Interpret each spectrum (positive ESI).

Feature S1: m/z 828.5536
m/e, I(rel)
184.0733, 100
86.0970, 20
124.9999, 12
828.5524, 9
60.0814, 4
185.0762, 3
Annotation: Fragments are those of a phosphatidylcholine. Mass fits PC 40:9, C48H78NO8P, as [M+H]+. Retention time: 9.7 min.
Fragment ions: 86.0970 C5H12N+; 124.9999 C2H6O4P+; 184.0733 C5H15NO4P+; 828.5524 C48H79NO8P+ (precursor)

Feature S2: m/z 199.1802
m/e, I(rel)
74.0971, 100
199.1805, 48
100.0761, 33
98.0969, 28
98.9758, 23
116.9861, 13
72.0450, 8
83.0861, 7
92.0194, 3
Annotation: Ion C11H23N2O+, likely [M+H]+ of C11H22N2O; structure open. Retention time: 9.7 min.
Fragment ions: 72.0450 C3H6NO+ (loss of C8H17N); 74.0971 C4H12N+ (loss of C7H11NO); 83.0861 C6H11+ (loss of C5H12N2O); 98.0969 C6H12N+ (loss of C5H11NO); 100.0761 C5H10NO+ (loss of C6H13N); 199.1805 C11H23N2O+ (precursor)
Structure candidates for C11H22N2O [M+H]+, most likely first: 3-cyclohexyl-1,1-diethylurea, CCN(CC)C(=O)NC1CCCCC1, p=0.14; something else, p=0.86

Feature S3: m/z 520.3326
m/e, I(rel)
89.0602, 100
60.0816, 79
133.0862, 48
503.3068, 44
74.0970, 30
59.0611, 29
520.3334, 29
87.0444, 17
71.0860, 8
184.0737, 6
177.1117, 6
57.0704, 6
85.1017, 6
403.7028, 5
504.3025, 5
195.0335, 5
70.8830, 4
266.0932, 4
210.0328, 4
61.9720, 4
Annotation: Ion formula C22H50NO12+; adduct and structure open. Class: Organooxygen compounds. Retention time: 9.7 min.
Fragment ions: 57.0704 C4H9+; 71.0860 C5H11+; 85.1017 C6H13+; 87.0444 C4H7O2+; 89.0602 C4H9O2+; 133.0862 C6H13O3+; 177.1117 C8H17O4+; 503.3068 C22H47O12+ (loss of NH3); 504.3025 C21H46NO12+ (loss of CH4); 520.3334 C22H50NO12+ (precursor)

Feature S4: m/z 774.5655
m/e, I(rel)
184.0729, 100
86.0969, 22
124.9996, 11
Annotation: Ion formula C42H81NO9P+; adduct and structure open. Class: Glycerophospholipids. Retention time: 9.7 min.
Fragment ions: 86.0969 C5H12N+; 124.9996 C2H6O4P+; 184.0729 C5H15NO4P+

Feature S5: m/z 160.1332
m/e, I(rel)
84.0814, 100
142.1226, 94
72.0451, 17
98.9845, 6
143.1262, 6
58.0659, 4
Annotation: Ion formula C8H18NO2+; adduct and structure open. Retention time: 9.7 min.
Fragment ions: 58.0659 C3H8N+ (loss of C5H10O2); 72.0451 C3H6NO+ (loss of C5H12O); 84.0814 C5H10N+ (loss of C3H8O2); 142.1226 C8H16NO+ (loss of H2O)

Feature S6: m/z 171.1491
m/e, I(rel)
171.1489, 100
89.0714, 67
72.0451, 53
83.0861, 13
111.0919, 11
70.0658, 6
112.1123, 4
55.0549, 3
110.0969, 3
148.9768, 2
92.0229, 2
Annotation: Ion C9H19N2O+, likely [M+H]+ of C9H18N2O; structure open. Retention time: 9.8 min.
Fragment ions: 55.0549 C4H7+ (loss of C5H12N2O); 70.0658 C4H8N+ (loss of C5H11NO); 72.0451 C3H6NO+ (loss of C6H13N); 83.0861 C6H11+ (loss of C3H8N2O); 89.0714 C3H9N2O+ (loss of C6H10); 111.0919 C6H11N2+ (loss of C3H8O); 112.1123 C7H14N+ (loss of C2H5NO); 171.1489 C9H19N2O+ (precursor)
Structure candidates for C9H18N2O [M+H]+, most likely first: 3-Cyclohexyl-1,1-dimethylurea, CN(C)C(=O)NC1CCCCC1, p=0.28; something else, p=0.72

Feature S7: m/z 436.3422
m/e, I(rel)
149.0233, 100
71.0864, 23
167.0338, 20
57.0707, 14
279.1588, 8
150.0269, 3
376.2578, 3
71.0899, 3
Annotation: Ion C26H46NO4+, likely [M+NH4]+ of C26H42O4; structure open. Retention time: 9.8 min.
Fragment ions: 57.0707 C4H9+; 71.0864 C5H11+; 149.0233 C8H5O3+; 167.0338 C8H7O4+
Structure candidates for C26H42O4 [M+NH4]+, most likely first: Dinonyl phthalate, CCCCCCCCCOC(=O)c1ccccc1C(=O)OCCCCCCCCC, p=0.11; Octyl decyl phthalate, CCCCCCCCCCOC(=O)c1ccccc1C(=O)OCCCCCCCC, p=0.05; 1-O-heptyl 2-O-undecyl benzene-1,2-dicarboxylate, CCCCCCCCCCCOC(=O)c1ccccc1C(=O)OCCCCCCC, p=0.04; bis(2-ethylheptyl) benzene-1,2-dicarboxylate, CCCCCC(CC)COC(=O)c1ccccc1C(=O)OCC(CC)CCCCC, p=0.03; something else, p=0.77

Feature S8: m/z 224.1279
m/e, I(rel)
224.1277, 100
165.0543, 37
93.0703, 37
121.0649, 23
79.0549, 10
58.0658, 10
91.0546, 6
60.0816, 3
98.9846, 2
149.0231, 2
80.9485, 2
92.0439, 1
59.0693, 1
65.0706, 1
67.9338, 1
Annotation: Ion formula C12H18NO3+; adduct and structure open. Retention time: 9.8 min.
Fragment ions: 58.0658 C3H8N+ (loss of C9H10O3); 60.0816 C3H10N+ (loss of C9H8O3); 79.0549 C6H7+ (loss of C6H11NO3); 91.0546 C7H7+ (loss of C5H11NO3); 93.0703 C7H9+ (loss of C5H9NO3); 121.0649 C8H9O+ (loss of C4H9NO2); 165.0543 C9H9O3+ (loss of C3H9N); 224.1277 C12H18NO3+ (precursor)
Structure candidates for C12H18NO3 [M]+, most likely first: tyrosine betaine, C[N+](C)(C)C(Cc1ccc(O)cc1)C(=O)O, p=0.10; C[N+](C)(C)CC(OC(=O)O)c1ccccc1 (in silico), p=0.05; something else, p=0.85

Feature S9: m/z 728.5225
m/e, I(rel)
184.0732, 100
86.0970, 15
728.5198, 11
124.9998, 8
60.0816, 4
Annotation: [M+H]+ of PC 32:3, C40H74NO8P (rule-based lipid annotation). Retention time: 9.8 min.
Fragment ions: 86.0970 C5H12N+; 124.9998 C2H6O4P+; 184.0732 C5H15NO4P+; 728.5198 C40H75NO8P+ (precursor)

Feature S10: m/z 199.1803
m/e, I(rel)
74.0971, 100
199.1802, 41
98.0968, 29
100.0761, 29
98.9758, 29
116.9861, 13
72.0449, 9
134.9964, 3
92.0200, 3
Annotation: Ion C11H23N2O+, likely [M+H]+ of C11H22N2O; structure open. Retention time: 9.9 min.
Fragment ions: 72.0449 C3H6NO+ (loss of C8H17N); 74.0971 C4H12N+ (loss of C7H11NO); 98.0968 C6H12N+ (loss of C5H11NO); 100.0761 C5H10NO+ (loss of C6H13N); 199.1802 C11H23N2O+ (precursor)
Structure candidates for C11H22N2O [M+H]+, most likely first: 3-cyclohexyl-1,1-diethylurea, CCN(CC)C(=O)NC1CCCCC1, p=0.14; something else, p=0.86

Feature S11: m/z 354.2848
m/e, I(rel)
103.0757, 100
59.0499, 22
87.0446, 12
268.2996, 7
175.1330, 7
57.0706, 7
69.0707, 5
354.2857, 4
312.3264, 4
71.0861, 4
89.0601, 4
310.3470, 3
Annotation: Ion C17H40NO6+, likely [M+NH4]+ of C17H36O6; structure open. Class: Organooxygen compounds. Retention time: 9.9 min.
Fragment ions: 57.0706 C4H9+; 59.0499 C3H7O+; 69.0707 C5H9+; 87.0446 C4H7O2+; 103.0757 C5H11O2+; 175.1330 C9H19O3+ (loss of C8H21NO3); 354.2857 C17H40NO6+ (precursor)
Structure candidates for C17H36O6 [M+NH4]+, most likely first: CCCCOCCOCCOCOCCOCCOCCCC, p=0.41; something else, p=0.59

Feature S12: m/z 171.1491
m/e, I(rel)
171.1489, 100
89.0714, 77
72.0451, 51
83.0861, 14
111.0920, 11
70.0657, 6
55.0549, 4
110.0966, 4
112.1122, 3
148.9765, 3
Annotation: Ion C9H19N2O+, likely [M+H]+ of C9H18N2O; structure open. Retention time: 9.9 min.
Fragment ions: 55.0549 C4H7+ (loss of C5H12N2O); 70.0657 C4H8N+ (loss of C5H11NO); 72.0451 C3H6NO+ (loss of C6H13N); 83.0861 C6H11+ (loss of C3H8N2O); 89.0714 C3H9N2O+ (loss of C6H10); 110.0966 C7H12N+ (loss of C2H7NO); 111.0920 C6H11N2+ (loss of C3H8O); 112.1122 C7H14N+ (loss of C2H5NO); 171.1489 C9H19N2O+ (precursor)
Structure candidates for C9H18N2O [M+H]+, most likely first: 3-Cyclohexyl-1,1-dimethylurea, CN(C)C(=O)NC1CCCCC1, p=0.28; something else, p=0.72

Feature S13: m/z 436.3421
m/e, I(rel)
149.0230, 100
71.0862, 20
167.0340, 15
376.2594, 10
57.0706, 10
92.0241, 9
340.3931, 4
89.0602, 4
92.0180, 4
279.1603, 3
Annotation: Ion C26H46NO4+, likely [M+NH4]+ of C26H42O4; structure open. Class: Benzene and substituted derivatives. Retention time: 9.9 min.
Fragment ions: 57.0706 C4H9+; 71.0862 C5H11+; 149.0230 C8H5O3+; 167.0340 C8H7O4+
Structure candidates for C26H42O4 [M+NH4]+, most likely first: Dinonyl phthalate, CCCCCCCCCOC(=O)c1ccccc1C(=O)OCCCCCCCCC, p=0.11; Octyl decyl phthalate, CCCCCCCCCCOC(=O)c1ccccc1C(=O)OCCCCCCCC, p=0.05; 1-O-heptyl 2-O-undecyl benzene-1,2-dicarboxylate, CCCCCCCCCCCOC(=O)c1ccccc1C(=O)OCCCCCCC, p=0.04; bis(2-ethylheptyl) benzene-1,2-dicarboxylate, CCCCCC(CC)COC(=O)c1ccccc1C(=O)OCC(CC)CCCCC, p=0.03; something else, p=0.77

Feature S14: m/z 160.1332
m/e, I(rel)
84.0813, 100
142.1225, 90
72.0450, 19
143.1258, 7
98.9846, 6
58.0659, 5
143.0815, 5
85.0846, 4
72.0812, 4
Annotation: Ion formula C8H18NO2+; adduct and structure open. Retention time: 9.9 min.
Fragment ions: 58.0659 C3H8N+ (loss of C5H10O2); 72.0450 C3H6NO+ (loss of C5H12O); 84.0813 C5H10N+ (loss of C3H8O2); 142.1225 C8H16NO+ (loss of H2O)

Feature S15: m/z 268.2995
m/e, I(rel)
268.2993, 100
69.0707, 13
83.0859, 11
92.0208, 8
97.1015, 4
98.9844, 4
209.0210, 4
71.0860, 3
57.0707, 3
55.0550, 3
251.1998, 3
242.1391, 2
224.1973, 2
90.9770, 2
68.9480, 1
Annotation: Ion formula C18H38N+; adduct and structure open. Retention time: 9.9 min.
Fragment ions: 55.0550 C4H7+; 57.0707 C4H9+; 69.0707 C5H9+ (loss of C13H29N); 71.0860 C5H11+ (loss of C13H27N); 83.0859 C6H11+ (loss of C12H27N); 97.1015 C7H13+ (loss of C11H25N); 268.2993 C18H38N+ (precursor)

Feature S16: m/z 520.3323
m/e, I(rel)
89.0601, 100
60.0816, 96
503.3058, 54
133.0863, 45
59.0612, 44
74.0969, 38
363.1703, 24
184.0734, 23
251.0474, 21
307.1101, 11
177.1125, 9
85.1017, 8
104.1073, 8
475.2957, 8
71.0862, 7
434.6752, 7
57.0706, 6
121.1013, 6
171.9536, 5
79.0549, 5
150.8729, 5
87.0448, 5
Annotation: Ion formula C22H50NO12+; adduct and structure open. Class: Organooxygen compounds. Retention time: 9.9 min.
Fragment ions: 57.0706 C4H9+; 71.0862 C5H11+; 79.0549 C6H7+; 85.1017 C6H13+; 87.0448 C4H7O2+; 89.0601 C4H9O2+; 121.1013 C9H13+; 133.0863 C6H13O3+; 177.1125 C8H17O4+; 184.0734 C9H12O4+•

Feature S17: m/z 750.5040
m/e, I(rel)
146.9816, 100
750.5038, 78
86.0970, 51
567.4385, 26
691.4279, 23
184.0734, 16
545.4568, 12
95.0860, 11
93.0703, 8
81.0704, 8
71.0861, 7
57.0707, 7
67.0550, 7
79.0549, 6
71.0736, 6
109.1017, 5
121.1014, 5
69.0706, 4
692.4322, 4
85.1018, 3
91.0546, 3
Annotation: Ion C40H74NNaO8P+, likely [M+Na]+ of C40H74NO8P; structure open. Class: Glycerophospholipids. Retention time: 10.0 min.
Fragment ions: 57.0707 C4H9+; 67.0550 C5H7+; 71.0861 C5H11+; 79.0549 C6H7+; 81.0704 C6H9+; 86.0970 C5H12N+; 93.0703 C7H9+; 95.0860 C7H11+; 109.1017 C8H13+; 121.1014 C9H13+; 146.9816 C2H5NaO4P+; 750.5038 C40H74NNaO8P+ (precursor)

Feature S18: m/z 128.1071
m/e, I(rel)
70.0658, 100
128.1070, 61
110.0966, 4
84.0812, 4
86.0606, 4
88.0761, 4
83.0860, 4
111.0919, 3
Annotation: Ion formula C7H14NO+; adduct and structure open. Retention time: 10.0 min.
Fragment ions: 70.0658 C4H8N+ (loss of C3H6O); 84.0812 C5H10N+ (loss of C2H4O); 110.0966 C7H12N+ (loss of H2O); 128.1070 C7H14NO+ (precursor)

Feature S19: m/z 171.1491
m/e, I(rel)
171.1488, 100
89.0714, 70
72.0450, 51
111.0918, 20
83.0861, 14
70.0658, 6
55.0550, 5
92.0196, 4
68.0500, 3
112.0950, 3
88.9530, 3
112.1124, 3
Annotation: Ion C9H19N2O+, likely [M+H]+ of C9H18N2O; structure open. Retention time: 10.1 min.
Fragment ions: 55.0550 C4H7+ (loss of C5H12N2O); 68.0500 C4H6N+ (loss of C5H13NO); 70.0658 C4H8N+ (loss of C5H11NO); 72.0450 C3H6NO+ (loss of C6H13N); 83.0861 C6H11+ (loss of C3H8N2O); 89.0714 C3H9N2O+ (loss of C6H10); 111.0918 C6H11N2+ (loss of C3H8O); 171.1488 C9H19N2O+ (precursor)
Structure candidates for C9H18N2O [M+H]+, most likely first: 3-Cyclohexyl-1,1-dimethylurea, CN(C)C(=O)NC1CCCCC1, p=0.28; something else, p=0.72

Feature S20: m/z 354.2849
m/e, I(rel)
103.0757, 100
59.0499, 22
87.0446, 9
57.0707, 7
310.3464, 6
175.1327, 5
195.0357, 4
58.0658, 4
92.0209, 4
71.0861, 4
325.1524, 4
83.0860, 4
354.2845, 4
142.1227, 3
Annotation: Ion C17H40NO6+, likely [M+NH4]+ of C17H36O6; structure open. Class: Organooxygen compounds. Retention time: 10.1 min.
Fragment ions: 57.0707 C4H9+; 59.0499 C3H7O+; 87.0446 C4H7O2+; 103.0757 C5H11O2+; 175.1327 C9H19O3+ (loss of C8H21NO3); 354.2845 C17H40NO6+ (precursor)
Structure candidates for C17H36O6 [M+NH4]+, most likely first: CCCCOCCOCCOCOCCOCCOCCCC, p=0.41; something else, p=0.59

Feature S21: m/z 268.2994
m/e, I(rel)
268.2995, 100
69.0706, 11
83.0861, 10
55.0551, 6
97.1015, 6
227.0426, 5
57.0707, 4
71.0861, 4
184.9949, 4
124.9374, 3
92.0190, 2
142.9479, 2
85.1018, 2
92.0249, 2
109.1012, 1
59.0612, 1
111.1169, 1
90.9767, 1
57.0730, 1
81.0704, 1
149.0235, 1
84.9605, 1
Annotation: Ion formula C18H38N+; adduct and structure open. Retention time: 10.1 min.
Fragment ions: 55.0551 C4H7+; 57.0707 C4H9+; 69.0706 C5H9+ (loss of C13H29N); 71.0861 C5H11+ (loss of C13H27N); 81.0704 C6H9+ (loss of C12H29N); 83.0861 C6H11+ (loss of C12H27N); 85.1018 C6H13+ (loss of C12H25N); 97.1015 C7H13+ (loss of C11H25N); 109.1012 C8H13+ (loss of C10H25N); 111.1169 C8H15+ (loss of C10H23N); 268.2995 C18H38N+ (precursor)

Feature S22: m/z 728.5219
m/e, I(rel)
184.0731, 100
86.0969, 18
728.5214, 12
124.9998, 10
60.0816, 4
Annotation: phosphatidylcholine; PC 32:3; C40H74NO8P; [M+H]+. Retention time: 10.1 min.
Fragment ions: 86.0969 C5H12N+; 124.9998 C2H6O4P+; 184.0731 C5H15NO4P+; 728.5214 C40H75NO8P+ (precursor)

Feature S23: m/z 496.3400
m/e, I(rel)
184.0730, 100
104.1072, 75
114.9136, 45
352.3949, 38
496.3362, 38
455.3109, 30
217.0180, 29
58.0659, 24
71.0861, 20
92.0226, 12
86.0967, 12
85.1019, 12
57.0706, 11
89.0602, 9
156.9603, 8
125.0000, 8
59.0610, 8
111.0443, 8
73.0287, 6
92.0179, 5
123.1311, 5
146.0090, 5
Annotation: Lipid: LPC 16:0 (C24H50NO7P, [M+H]+). The spectrum gives chain length, not branching or attachment site. Retention time: 10.1 min.
Fragment ions: 57.0706 C4H9+; 58.0659 C3H8N+; 71.0861 C5H11+; 73.0287 C3H5O2+; 85.1019 C6H13+; 86.0967 C5H12N+; 104.1072 C5H14NO+; 111.0443 C6H7O2+; 125.0000 C2H6O4P+; 184.0730 C5H15NO4P+; 496.3362 C24H51NO7P+ (precursor)

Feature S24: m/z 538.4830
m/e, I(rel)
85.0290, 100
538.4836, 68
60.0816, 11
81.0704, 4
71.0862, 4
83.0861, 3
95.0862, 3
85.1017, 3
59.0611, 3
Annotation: [M+H]+ of CAR 26:1, C33H63NO4 (rule-based lipid annotation). Retention time: 10.2 min.
Fragment ions: 60.0816 C3H10N+; 81.0704 C6H9+; 85.0290 C4H5O2+; 538.4836 C33H64NO4+ (precursor)

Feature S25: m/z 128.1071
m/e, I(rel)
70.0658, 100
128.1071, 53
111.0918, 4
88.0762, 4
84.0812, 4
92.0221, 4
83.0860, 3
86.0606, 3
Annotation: Ion formula C7H14NO+; adduct and structure open. Retention time: 10.2 min.
Fragment ions: 70.0658 C4H8N+ (loss of C3H6O); 128.1071 C7H14NO+ (precursor)

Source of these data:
Source: Homo sapiens
Acquired on: Q-Exactive MS
Study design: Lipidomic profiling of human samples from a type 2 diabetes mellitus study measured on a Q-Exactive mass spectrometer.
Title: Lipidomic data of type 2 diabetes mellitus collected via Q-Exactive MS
